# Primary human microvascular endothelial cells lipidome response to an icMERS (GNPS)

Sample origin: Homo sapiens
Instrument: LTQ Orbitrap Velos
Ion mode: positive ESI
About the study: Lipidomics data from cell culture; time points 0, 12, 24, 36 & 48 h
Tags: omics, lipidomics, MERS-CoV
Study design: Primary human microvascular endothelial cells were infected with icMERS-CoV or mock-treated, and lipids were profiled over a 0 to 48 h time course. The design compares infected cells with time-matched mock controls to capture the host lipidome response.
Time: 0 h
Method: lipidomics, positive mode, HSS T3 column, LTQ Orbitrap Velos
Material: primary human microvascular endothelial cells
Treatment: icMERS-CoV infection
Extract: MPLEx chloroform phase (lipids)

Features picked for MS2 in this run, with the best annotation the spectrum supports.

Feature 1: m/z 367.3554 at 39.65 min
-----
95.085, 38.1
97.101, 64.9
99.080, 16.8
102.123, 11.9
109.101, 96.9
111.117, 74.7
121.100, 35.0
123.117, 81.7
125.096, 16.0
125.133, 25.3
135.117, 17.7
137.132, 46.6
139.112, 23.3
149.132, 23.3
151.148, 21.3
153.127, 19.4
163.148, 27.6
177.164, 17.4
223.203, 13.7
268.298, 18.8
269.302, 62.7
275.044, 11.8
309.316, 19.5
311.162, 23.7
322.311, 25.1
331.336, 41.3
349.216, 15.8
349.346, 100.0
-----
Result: Ion C24H47O2+, likely [M+H]+ of C24H46O2; structure open. Confidence 0.85.
Peak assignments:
- 349.346: C24H45O+
- 331.336: C24H43+
- 177.164: C13H21+
- 163.148: C12H19+
- 153.127: C10H17O+
- 151.148: C11H19+
- 149.132: C11H17+
- 139.112: C9H15O+
- 137.132: C10H17+
- 135.117: C10H15+
- 125.133: C9H17+
- 125.096: C8H13O+
- 123.117: C9H15+
- 121.100: C9H13+
- 111.117: C8H15+
- 109.101: C8H13+
- 99.080: C6H11O+
- 97.101: C7H13+
- 95.085: C7H11+

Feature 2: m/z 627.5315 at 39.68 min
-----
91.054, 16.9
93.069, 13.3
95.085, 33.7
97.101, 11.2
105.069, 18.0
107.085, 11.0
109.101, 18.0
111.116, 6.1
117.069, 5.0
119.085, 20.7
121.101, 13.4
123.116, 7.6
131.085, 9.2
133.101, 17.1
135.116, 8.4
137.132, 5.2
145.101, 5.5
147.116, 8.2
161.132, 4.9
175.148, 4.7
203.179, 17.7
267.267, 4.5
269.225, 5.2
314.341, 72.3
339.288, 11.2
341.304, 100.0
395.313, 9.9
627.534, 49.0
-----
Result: Ion C41H71O4+, likely [M+H-H2O]+ of C41H72O5; structure open. Confidence 0.94.
Peak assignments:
- 627.534: C41H71O4+ precursor
- 395.313: C24H43O4+
- 341.304: C21H41O3+
- 339.288: C21H39O3+
- 269.225: C20H29+
- 267.267: C18H35O+
- 203.179: C15H23+
- 175.148: C13H19+
- 161.132: C12H17+
- 147.116: C11H15+
- 145.101: C11H13+
- 137.132: C10H17+
- 135.116: C10H15+
- 133.101: C10H13+
- 131.085: C10H11+
- 123.116: C9H15+
- 121.101: C9H13+
- 119.085: C9H11+
- 117.069: C9H9+
- 111.116: C8H15+
- 109.101: C8H13+
- 107.085: C8H11+
- 105.069: C8H9+
- 97.101: C7H13+
- 95.085: C7H11+
- 93.069: C7H9+
- 91.054: C7H7+

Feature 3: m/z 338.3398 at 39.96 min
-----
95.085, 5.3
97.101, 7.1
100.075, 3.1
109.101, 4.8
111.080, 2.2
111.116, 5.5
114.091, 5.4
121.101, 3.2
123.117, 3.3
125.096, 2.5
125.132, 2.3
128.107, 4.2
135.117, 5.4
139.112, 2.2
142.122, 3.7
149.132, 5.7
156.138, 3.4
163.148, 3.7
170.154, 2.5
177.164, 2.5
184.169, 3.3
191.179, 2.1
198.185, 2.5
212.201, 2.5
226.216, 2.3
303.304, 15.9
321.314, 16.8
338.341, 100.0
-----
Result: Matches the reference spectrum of FA 22:1 amide: C22H43NO, ion [M+H]+.
Peak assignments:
- 338.341: C22H44NO+ precursor
- 321.314: C22H41O+
- 303.304: C22H39+
- 226.216: C14H28NO+
- 212.201: C13H26NO+
- 198.185: C12H24NO+
- 184.169: C11H22NO+
- 177.164: C13H21+
- 170.154: C10H20NO+
- 163.148: C12H19+
- 156.138: C9H18NO+
- 149.132: C11H17+
- 142.122: C8H16NO+
- 139.112: C9H15O+
- 135.117: C10H15+
- 128.107: C7H14NO+
- 125.132: C9H17+
- 123.117: C9H15+
- 121.101: C9H13+
- 114.091: C6H12NO+
- 111.116: C8H15+
- 109.101: C8H13+
- 97.101: C7H13+

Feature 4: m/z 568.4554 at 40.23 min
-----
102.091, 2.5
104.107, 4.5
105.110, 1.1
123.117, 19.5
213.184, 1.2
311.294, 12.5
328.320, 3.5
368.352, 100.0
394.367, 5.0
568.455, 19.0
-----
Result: Tentative composition C33H62NO6+. Confidence 0.85.
Peak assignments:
- 568.455: C33H62NO6+ precursor
- 394.367: C25H48NO2+
- 368.352: C23H46NO2+
- 311.294: C20H39O2+
- 123.117: C9H15+
- 104.107: C5H14NO+

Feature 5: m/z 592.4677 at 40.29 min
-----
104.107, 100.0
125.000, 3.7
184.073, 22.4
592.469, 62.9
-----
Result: Lipid LPC O-24:1 (C32H66NO6P, [M+H]+); chains and positions are not fixed. Confidence 0.94.
Peak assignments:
- 592.469: C32H67NO6P+ precursor
- 184.073: C5H15NO4P+
- 104.107: C5H14NO+

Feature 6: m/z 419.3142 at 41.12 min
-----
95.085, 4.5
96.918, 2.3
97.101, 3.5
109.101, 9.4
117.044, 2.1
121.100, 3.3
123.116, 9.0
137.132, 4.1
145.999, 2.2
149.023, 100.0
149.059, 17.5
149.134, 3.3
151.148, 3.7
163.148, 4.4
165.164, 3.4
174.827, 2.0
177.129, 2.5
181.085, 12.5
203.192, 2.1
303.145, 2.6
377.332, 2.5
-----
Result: Ion C26H43O4+, likely [M+H]+ of C26H42O4; structure open. Confidence 0.96.
Structure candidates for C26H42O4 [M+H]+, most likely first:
- Diisononyl phthalate, CC(C)CCCCCCOC(=O)c1ccccc1C(=O)OCCCCCCC(C)C 24%
- 2-(16-methylheptadecoxycarbonyl)benzoic acid, CC(C)CCCCCCCCCCCCCCCOC(=O)c1ccccc1C(=O)O 7%
- 2-octadecoxycarbonylbenzoic acid, CCCCCCCCCCCCCCCCCCOC(=O)c1ccccc1C(=O)O 6%
- Octyl decyl phthalate, CCCCCCCCCCOC(=O)c1ccccc1C(=O)OCCCCCCCC 4%
- bis(2,3-dimethylheptan-2-yl) benzene-1,2-dicarboxylate, CCCCC(C)C(C)(C)OC(=O)c1ccccc1C(=O)OC(C)(C)C(C)CCCC 3%
- something else 56%
Peak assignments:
- 181.085: C10H13O3+
- 163.148: C12H19+
- 149.059: C9H9O2+
- 149.023: C8H5O3+
- 137.132: C10H17+
- 123.116: C9H15+
- 109.101: C8H13+
- 95.085: C7H11+

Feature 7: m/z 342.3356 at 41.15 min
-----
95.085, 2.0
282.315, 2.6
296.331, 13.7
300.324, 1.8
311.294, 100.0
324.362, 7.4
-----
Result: Composition C21H44NO2+; not identified further. Confidence 1.00.
Peak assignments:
- 311.294: C20H39O2+
- 296.331: C20H42N+

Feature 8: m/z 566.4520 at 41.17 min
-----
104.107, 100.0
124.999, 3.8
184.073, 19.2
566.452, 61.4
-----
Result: Composition C30H65NO6P+; not identified further. Confidence 1.00.
Peak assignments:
- 566.452: C30H65NO6P+ precursor
- 184.073: C5H15NO4P+
- 104.107: C5H14NO+

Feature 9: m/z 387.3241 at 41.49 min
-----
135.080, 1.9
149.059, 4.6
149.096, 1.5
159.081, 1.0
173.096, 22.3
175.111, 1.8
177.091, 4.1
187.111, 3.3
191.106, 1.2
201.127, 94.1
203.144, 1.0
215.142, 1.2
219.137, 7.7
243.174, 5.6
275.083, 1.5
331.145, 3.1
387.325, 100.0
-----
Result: Tentative composition C26H43O2+. Confidence 0.64.
Peak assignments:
- 387.325: C26H43O2+ precursor
- 243.174: C17H23O+
- 219.137: C14H19O2+
- 201.127: C14H17O+
- 177.091: C11H13O2+
- 173.096: C12H13O+
- 149.059: C9H9O2+

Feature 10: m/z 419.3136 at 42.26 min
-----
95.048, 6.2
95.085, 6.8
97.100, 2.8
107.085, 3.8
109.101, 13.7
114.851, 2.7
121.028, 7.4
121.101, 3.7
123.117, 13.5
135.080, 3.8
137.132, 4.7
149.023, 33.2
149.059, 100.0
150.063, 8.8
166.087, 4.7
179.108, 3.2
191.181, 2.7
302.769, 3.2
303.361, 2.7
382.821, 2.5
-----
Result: Ion C26H43O4+, likely [M+H]+ of C26H42O4; structure open. Confidence 0.90.
Peak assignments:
- 149.059: C9H9O2+
- 149.023: C8H5O3+
- 137.132: C10H17+
- 123.117: C9H15+
- 121.028: C7H5O2+
- 109.101: C8H13+
- 95.085: C7H11+
- 95.048: C6H7O+

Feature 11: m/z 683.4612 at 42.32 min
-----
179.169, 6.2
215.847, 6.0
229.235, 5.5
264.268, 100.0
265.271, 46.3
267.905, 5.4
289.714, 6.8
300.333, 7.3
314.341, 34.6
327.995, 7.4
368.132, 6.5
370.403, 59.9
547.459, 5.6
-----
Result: Composition C40H63N2O7+; not identified further. Another ion of the same compound would help confirm this. Confidence 0.90.
Peak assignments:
- 370.403: C24H52NO+
- 314.341: C20H44NO+
- 264.268: C18H34N+

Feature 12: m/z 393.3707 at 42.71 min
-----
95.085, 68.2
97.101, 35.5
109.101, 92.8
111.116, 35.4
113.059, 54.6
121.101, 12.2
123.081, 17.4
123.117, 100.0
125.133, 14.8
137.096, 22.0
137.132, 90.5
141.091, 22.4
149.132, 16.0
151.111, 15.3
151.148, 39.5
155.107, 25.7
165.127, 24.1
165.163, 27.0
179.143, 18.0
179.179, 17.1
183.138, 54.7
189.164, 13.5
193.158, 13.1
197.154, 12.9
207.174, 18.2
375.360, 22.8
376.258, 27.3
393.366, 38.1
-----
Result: Tentative composition C26H49O2+. Confidence 0.82.
Peak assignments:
- 375.360: C26H47O+
- 207.174: C14H23O+
- 197.154: C12H21O2+
- 193.158: C13H21O+
- 189.164: C14H21+
- 183.138: C11H19O2+
- 179.179: C13H23+
- 179.143: C12H19O+
- 165.163: C12H21+
- 165.127: C11H17O+
- 155.107: C9H15O2+
- 151.148: C11H19+
- 151.111: C10H15O+
- 149.132: C11H17+
- 141.091: C8H13O2+
- 137.132: C10H17+
- 137.096: C9H13O+
- 125.133: C9H17+
- 123.117: C9H15+
- 123.081: C8H11O+
- 121.101: C9H13+
- 113.059: C6H9O2+
- 111.116: C8H15+
- 109.101: C8H13+
- 97.101: C7H13+
- 95.085: C7H11+

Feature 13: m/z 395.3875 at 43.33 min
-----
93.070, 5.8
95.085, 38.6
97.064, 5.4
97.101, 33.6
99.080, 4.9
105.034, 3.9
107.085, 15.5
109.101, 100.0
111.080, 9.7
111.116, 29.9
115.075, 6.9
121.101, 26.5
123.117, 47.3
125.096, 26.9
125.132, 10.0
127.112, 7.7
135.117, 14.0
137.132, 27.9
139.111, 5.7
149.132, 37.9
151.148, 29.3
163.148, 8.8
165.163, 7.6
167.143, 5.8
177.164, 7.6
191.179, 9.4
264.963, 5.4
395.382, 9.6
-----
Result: Composition C26H51O2+; not identified further. Confidence 0.96.
Peak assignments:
- 191.179: C14H23+
- 177.164: C13H21+
- 167.143: C11H19O+
- 165.163: C12H21+
- 163.148: C12H19+
- 151.148: C11H19+
- 149.132: C11H17+
- 139.111: C9H15O+
- 137.132: C10H17+
- 135.117: C10H15+
- 127.112: C8H15O+
- 125.132: C9H17+
- 125.096: C8H13O+
- 123.117: C9H15+
- 121.101: C9H13+
- 115.075: C6H11O2+
- 111.116: C8H15+
- 111.080: C7H11O+
- 109.101: C8H13+
- 107.085: C8H11+
- 99.080: C6H11O+
- 97.101: C7H13+
- 97.064: C6H9O+
- 95.085: C7H11+
- 93.070: C7H9+

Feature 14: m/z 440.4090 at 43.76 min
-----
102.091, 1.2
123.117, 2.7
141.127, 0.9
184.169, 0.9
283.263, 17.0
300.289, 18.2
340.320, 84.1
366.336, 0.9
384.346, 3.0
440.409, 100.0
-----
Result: Ion C27H54NO3+, likely [M+H]+ of C27H53NO3; structure open. Confidence 0.94.
Structure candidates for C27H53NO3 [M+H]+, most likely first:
- CCCCCCCCCCCCCCCC(=O)OCCN1C(C)(C)CC(O)CC1(C)C (in silico) 20%
- something else 80%
Peak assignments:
- 440.409: C27H54NO3+ precursor
- 340.320: C21H42NO2+
- 300.289: C18H38NO2+
- 283.263: C18H35O2+

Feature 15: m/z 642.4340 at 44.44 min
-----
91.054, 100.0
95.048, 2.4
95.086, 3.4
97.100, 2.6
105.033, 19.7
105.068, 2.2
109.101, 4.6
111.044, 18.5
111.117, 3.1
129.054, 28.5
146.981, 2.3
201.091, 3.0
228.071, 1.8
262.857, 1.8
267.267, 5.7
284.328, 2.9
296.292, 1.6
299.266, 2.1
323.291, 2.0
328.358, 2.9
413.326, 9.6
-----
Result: Ion C38H60NO7+, likely [M+NH4]+ of C38H56O7; structure open. Confidence 0.96.
Structure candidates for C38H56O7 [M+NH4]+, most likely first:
- CCCCCCCCCCCCCCCCCC(=O)OCC(O)C1OC(c2ccccc2)OC2COC(c3ccccc3)OC21 12%
- CC(C)CCCCCCCCCCCCCCC(=O)OCC(O)C1OC(c2ccccc2)OC2COC(c3ccccc3)OC21 4%
- something else 84%
Peak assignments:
- 413.326: C24H45O5+
- 267.267: C18H35O+
- 129.054: C6H9O3+
- 111.044: C6H7O2+
- 109.101: C8H13+
- 105.033: C7H5O+
- 91.054: C7H7+

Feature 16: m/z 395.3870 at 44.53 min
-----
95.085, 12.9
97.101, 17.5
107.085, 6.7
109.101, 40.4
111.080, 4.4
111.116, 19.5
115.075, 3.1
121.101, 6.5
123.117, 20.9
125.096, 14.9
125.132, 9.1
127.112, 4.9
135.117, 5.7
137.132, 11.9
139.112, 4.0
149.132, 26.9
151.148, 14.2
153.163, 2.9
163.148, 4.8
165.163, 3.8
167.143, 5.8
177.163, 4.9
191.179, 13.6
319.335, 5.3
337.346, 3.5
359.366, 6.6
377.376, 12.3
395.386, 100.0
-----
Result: Ion C26H51O2+, likely [M+H]+ of C26H50O2; structure open. Confidence 0.77.
Peak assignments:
- 395.386: C26H51O2+ precursor
- 377.376: C26H49O+
- 359.366: C26H47+
- 337.346: C23H45O+
- 319.335: C23H43+
- 191.179: C14H23+
- 177.163: C13H21+
- 167.143: C11H19O+
- 165.163: C12H21+
- 163.148: C12H19+
- 153.163: C11H21+
- 151.148: C11H19+
- 149.132: C11H17+
- 139.112: C9H15O+
- 137.132: C10H17+
- 135.117: C10H15+
- 127.112: C8H15O+
- 125.132: C9H17+
- 125.096: C8H13O+
- 123.117: C9H15+
- 121.101: C9H13+
- 115.075: C6H11O2+
- 111.116: C8H15+
- 111.080: C7H11O+
- 109.101: C8H13+
- 107.085: C8H11+
- 97.101: C7H13+
- 95.085: C7H11+

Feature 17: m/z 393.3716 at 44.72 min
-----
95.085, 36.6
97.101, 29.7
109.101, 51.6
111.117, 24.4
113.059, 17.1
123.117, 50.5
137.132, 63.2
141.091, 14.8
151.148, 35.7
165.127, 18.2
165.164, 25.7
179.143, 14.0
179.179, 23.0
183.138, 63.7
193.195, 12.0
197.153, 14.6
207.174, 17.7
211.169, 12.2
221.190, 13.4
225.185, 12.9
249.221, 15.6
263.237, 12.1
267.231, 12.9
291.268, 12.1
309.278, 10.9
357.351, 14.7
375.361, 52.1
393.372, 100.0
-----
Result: Tentative composition C26H49O2+. Confidence 0.82.
Peak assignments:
- 393.372: C26H49O2+ precursor
- 375.361: C26H47O+
- 357.351: C26H45+
- 309.278: C20H37O2+
- 291.268: C20H35O+
- 267.231: C17H31O2+
- 263.237: C18H31O+
- 249.221: C17H29O+
- 225.185: C14H25O2+
- 221.190: C15H25O+
- 211.169: C13H23O2+
- 207.174: C14H23O+
- 197.153: C12H21O2+
- 193.195: C14H25+
- 183.138: C11H19O2+
- 179.179: C13H23+
- 179.143: C12H19O+
- 165.164: C12H21+
- 165.127: C11H17O+
- 151.148: C11H19+
- 141.091: C8H13O2+
- 137.132: C10H17+
- 123.117: C9H15+
- 113.059: C6H9O2+
- 111.117: C8H15+
- 109.101: C8H13+
- 97.101: C7H13+
- 95.085: C7H11+

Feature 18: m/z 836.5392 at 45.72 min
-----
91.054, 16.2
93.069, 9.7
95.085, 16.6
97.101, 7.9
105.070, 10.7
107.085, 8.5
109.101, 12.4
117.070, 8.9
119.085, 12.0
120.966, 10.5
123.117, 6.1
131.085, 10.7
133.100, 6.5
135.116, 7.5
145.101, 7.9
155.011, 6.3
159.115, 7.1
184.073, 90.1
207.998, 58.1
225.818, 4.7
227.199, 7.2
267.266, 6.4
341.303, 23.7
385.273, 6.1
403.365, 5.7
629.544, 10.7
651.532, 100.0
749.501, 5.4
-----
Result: PS 40:6, C46H78NO10P, [M+H]+; phosphatidylserine by its class-specific fragments.
Peak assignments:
- 385.273: C25H37O3+
- 155.011: C3H8O5P+
- 145.101: C11H13+
- 135.116: C10H15+
- 133.100: C10H13+
- 131.085: C10H11+
- 123.117: C9H15+
- 119.085: C9H11+
- 117.070: C9H9+
- 109.101: C8H13+
- 107.085: C8H11+
- 105.070: C8H9+
- 97.101: C7H13+
- 95.085: C7H11+
- 93.069: C7H9+
- 91.054: C7H7+

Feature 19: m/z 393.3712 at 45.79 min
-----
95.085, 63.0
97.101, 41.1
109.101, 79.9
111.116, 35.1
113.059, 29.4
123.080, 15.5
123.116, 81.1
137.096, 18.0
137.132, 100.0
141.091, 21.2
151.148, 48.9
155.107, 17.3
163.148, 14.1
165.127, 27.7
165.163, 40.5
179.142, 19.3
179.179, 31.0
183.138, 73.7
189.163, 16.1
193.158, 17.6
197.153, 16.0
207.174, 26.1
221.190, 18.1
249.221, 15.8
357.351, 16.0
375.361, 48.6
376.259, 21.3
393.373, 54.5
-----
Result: Tentative composition C26H49O2+. Confidence 0.82.
Peak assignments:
- 393.373: C26H49O2+ precursor
- 375.361: C26H47O+
- 357.351: C26H45+
- 249.221: C17H29O+
- 221.190: C15H25O+
- 207.174: C14H23O+
- 197.153: C12H21O2+
- 193.158: C13H21O+
- 189.163: C14H21+
- 183.138: C11H19O2+
- 179.179: C13H23+
- 179.142: C12H19O+
- 165.163: C12H21+
- 165.127: C11H17O+
- 163.148: C12H19+
- 155.107: C9H15O2+
- 151.148: C11H19+
- 141.091: C8H13O2+
- 137.132: C10H17+
- 137.096: C9H13O+
- 123.116: C9H15+
- 123.080: C8H11O+
- 113.059: C6H9O2+
- 111.116: C8H15+
- 109.101: C8H13+
- 97.101: C7H13+
- 95.085: C7H11+

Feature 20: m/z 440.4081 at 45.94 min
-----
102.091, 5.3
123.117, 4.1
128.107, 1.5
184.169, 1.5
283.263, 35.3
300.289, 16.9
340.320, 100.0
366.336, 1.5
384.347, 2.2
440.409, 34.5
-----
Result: Ion C27H54NO3+, likely [M+H]+ of C27H53NO3; structure open. Likely class: Fatty Acyls. Confidence 0.95.
Structure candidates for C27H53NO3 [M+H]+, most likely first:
- CCCCCCCCCCCCCCCC(=O)OCCN1C(C)(C)CC(O)CC1(C)C (in silico) 20%
- something else 80%
Peak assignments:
- 440.409: C27H54NO3+ precursor
- 340.320: C21H42NO2+
- 300.289: C18H38NO2+
- 283.263: C18H35O2+
- 123.117: C9H15+
- 102.091: C5H12NO+

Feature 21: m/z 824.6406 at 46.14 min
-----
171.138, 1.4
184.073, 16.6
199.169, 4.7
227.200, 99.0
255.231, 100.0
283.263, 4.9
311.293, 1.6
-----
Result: Ion C44H90NO12+, likely [M+NH4]+ of C44H86O12; structure open. Confidence 0.94.
Structure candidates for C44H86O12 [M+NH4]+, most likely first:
- CCCCCCCCCCCCCC(=O)OCCOCCOCCOCCOCCOCCOCCOCCOCCOC(=O)CCCCCCCCCCC (in silico) 21%
- something else 79%
Peak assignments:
- 283.263: C18H35O2+
- 255.231: C16H31O2+
- 227.200: C14H27O2+
- 199.169: C12H23O2+
- 184.073: C9H12O4+•

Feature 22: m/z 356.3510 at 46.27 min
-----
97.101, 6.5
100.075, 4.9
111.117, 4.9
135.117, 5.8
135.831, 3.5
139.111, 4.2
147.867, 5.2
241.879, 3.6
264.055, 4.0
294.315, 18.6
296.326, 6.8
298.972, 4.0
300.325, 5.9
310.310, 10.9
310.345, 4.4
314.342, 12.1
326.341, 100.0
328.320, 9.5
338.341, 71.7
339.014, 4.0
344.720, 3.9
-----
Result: Ion C22H46NO2+, likely [M+H]+ of C22H45NO2; structure open. Confidence 0.91.
Structure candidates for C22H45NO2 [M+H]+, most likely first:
- n-oleyldiethanolamine, CCCCCCCCC=CCCCCCCCCN(CCO)CCO 12%
- something else 88%
Peak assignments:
- 338.341: C22H44NO+
- 328.320: C20H42NO2+
- 326.341: C21H44NO+
- 314.342: C20H44NO+
- 310.345: C21H44N+
- 310.310: C20H40NO+
- 300.325: C19H42NO+
- 294.315: C20H40N+
- 139.111: C9H15O+
- 135.117: C10H15+
- 111.117: C8H15+
- 100.075: C5H10NO+
- 97.101: C7H13+
